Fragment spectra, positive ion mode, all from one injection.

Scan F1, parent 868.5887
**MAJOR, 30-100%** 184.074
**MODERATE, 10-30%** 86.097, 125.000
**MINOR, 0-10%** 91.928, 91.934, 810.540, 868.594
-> The ion is best explained as C51H83NO8P+. Retention 8.4 min.
Assigned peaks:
86.097 C5H12N+
125.000 C2H6O4P+
184.074 C5H15NO4P+
868.594 C51H83NO8P+ (precursor)

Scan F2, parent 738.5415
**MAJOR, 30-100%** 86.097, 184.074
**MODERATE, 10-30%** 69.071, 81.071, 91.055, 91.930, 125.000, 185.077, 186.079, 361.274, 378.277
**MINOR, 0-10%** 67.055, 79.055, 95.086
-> [M+H]+ of PC O-34:5, C42H76NO7P (rule-based lipid annotation). Retention 13.0 min.
Assigned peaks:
67.055 C5H7+
69.071 C5H9+
79.055 C6H7+
81.071 C6H9+
86.097 C5H12N+
91.055 C7H7+
95.086 C7H11+
125.000 C2H6O4P+
184.074 C5H15NO4P+
361.274 C23H37O3+
378.277 C19H41NO4P+

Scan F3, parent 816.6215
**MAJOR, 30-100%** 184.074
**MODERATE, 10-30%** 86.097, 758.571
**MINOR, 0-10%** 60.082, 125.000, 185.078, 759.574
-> Not annotated. Retention 12.4 min.

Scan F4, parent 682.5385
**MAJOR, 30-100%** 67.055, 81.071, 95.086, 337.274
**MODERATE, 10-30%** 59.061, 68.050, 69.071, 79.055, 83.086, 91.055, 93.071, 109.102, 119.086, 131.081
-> Composition C43H72NO5+; not identified further. Class: Glycerolipids. (p = 1.00). Retention 12.8 min.
Assigned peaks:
67.055 C5H7+
69.071 C5H9+
79.055 C6H7+
81.071 C6H9+
83.086 C6H11+
91.055 C7H7+
93.071 C7H9+
95.086 C7H11+
109.102 C8H13+
119.086 C9H11+
337.274 C21H37O3+

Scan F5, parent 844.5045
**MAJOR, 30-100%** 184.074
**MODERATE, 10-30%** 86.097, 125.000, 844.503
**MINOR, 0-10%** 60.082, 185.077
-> Not annotated. Retention 9.5 min.

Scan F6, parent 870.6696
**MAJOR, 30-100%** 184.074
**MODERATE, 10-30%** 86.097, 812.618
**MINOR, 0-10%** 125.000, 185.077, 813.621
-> No confident match or formula. Retention 13.2 min.

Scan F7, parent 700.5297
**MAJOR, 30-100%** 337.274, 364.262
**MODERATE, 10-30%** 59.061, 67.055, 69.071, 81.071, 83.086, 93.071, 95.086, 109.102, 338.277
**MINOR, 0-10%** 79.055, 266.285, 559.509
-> Likely formula C39H74NO7P ([M+H]+, ion C39H75NO7P+). Class: Glycerophospholipids. (p = 0.98). Retention 12.9 min.
Assigned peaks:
67.055 C5H7+
69.071 C5H9+
79.055 C6H7+
81.071 C6H9+
83.086 C6H11+
93.071 C7H9+
95.086 C7H11+
109.102 C8H13+
266.285 C18H36N+
337.274 C21H37O3+
364.262 C18H39NO4P+
559.509 C37H67O3+

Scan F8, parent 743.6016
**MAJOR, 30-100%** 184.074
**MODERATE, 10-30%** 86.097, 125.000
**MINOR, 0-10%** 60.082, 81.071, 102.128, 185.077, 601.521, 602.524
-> [M+H]+ of SM 37:2;O2, C42H83N2O6P. (p = 0.98). Retention 12.7 min.
Assigned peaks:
86.097 C5H12N+
125.000 C2H6O4P+
184.074 C5H15NO4P+

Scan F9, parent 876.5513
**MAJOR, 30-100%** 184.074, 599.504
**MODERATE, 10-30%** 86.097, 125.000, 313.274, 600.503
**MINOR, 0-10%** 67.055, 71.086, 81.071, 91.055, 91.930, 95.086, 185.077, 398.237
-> Composition C50H80NNaO8P+; not identified further. Class: Glycerophospholipids. This ion alone may not settle the call. (p = 0.96). Retention 10.1 min.
Assigned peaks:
67.055 C5H7+
71.086 C5H11+
81.071 C6H9+
86.097 C5H12N+
91.055 C7H7+
95.086 C7H11+
313.274 C19H37O3+

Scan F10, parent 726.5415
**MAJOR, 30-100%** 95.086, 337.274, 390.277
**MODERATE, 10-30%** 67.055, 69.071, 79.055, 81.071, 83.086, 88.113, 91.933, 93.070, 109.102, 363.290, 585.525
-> [M+H]+ of PE O-36:4, C41H76NO7P. (p = 0.94). Retention 13.0 min.
Assigned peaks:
67.055 C5H7+
69.071 C5H9+
79.055 C6H7+
81.071 C6H9+
83.086 C6H11+
88.113 C5H14N+
93.070 C7H9+
95.086 C7H11+
109.102 C8H13+
337.274 C21H37O3+
363.290 C23H39O3+
390.277 C20H41NO4P+
585.525 C39H69O3+

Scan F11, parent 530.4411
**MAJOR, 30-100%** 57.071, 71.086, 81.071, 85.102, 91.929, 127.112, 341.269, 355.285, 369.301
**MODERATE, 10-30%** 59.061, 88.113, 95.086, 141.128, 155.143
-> Composition C30H60NO6+; not identified further. Class: Glycerolipids. (p = 1.00). Retention 11.4 min.
Assigned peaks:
57.071 C4H9+
71.086 C5H11+
81.071 C6H9+
85.102 C6H13+
95.086 C7H11+
127.112 C8H15O+
141.128 C9H17O+
155.143 C10H19O+
341.269 C20H37O4+
355.285 C21H39O4+
369.301 C22H41O4+

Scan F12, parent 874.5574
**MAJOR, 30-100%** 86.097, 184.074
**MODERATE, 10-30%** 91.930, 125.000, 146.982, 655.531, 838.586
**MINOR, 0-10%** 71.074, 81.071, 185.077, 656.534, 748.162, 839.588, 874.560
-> Composition C47H82NNaO10P+; not identified further. Class: Glycerophospholipids. This ion alone may not settle the call. (p = 0.96). Retention 12.0 min.
Assigned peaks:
86.097 C5H12N+
146.982 C2H5NaO4P+
874.560 C47H82NNaO10P+ (precursor)

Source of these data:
Sample origin: Homo sapiens
Acquired on: Q-Exactive
Preparation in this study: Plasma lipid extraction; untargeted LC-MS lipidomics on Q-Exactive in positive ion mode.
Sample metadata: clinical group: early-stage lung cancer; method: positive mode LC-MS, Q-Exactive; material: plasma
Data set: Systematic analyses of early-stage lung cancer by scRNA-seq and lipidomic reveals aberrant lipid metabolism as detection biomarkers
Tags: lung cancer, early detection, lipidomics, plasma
